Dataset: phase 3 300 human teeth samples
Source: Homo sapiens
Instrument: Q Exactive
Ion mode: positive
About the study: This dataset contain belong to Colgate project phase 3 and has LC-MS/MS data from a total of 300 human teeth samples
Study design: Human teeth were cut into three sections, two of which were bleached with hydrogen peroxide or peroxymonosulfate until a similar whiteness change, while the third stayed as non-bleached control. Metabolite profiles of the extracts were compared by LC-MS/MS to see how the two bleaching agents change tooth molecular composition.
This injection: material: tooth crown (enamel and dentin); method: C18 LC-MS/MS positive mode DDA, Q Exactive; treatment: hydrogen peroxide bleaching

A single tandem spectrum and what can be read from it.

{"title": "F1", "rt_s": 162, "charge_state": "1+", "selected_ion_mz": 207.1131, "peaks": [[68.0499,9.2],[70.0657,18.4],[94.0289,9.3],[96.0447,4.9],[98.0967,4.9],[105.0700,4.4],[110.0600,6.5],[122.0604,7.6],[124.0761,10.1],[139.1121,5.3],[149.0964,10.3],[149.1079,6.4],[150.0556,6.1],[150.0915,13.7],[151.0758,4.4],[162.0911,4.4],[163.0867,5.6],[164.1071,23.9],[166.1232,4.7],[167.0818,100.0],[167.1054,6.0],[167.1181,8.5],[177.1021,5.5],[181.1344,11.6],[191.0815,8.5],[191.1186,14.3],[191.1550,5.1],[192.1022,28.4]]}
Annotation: C11H15N2O2+; most likely C11H14N2O2 as [M+H]+. No structure assigned.
Peaks:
68.0499 C4H6N+
70.0657 C4H8N+
94.0289 C5H4NO+
96.0447 C5H6NO+
98.0967 C6H12N+
105.0700 C8H9+
110.0600 C6H8NO+ (C5H7NO lost)
122.0604 C7H8NO+ (C4H7NO lost)
124.0761 C7H10NO+ (C4H5NO lost)
139.1121 C9H15O+ (C2N2O lost)
149.0964 C10H13O+ (CH2N2O lost)
149.1079 C9H13N2+ (C2H2O2 lost)
150.0556 C8H8NO2+ (C3H7N lost)
150.0915 C9H12NO+ (C2H3NO lost)
151.0758 C9H11O2+ (C2H4N2 lost)
162.0911 C10H12NO+ (CH3NO lost)
163.0867 C9H11N2O+ (C2H4O lost)
164.1071 C10H14NO+ (HNCO lost)
167.0818 C8H11N2O2+ (C3H4 lost)
177.1021 C10H13N2O+ (CH2O lost)
191.0815 C10H11N2O2+ (CH4 lost)
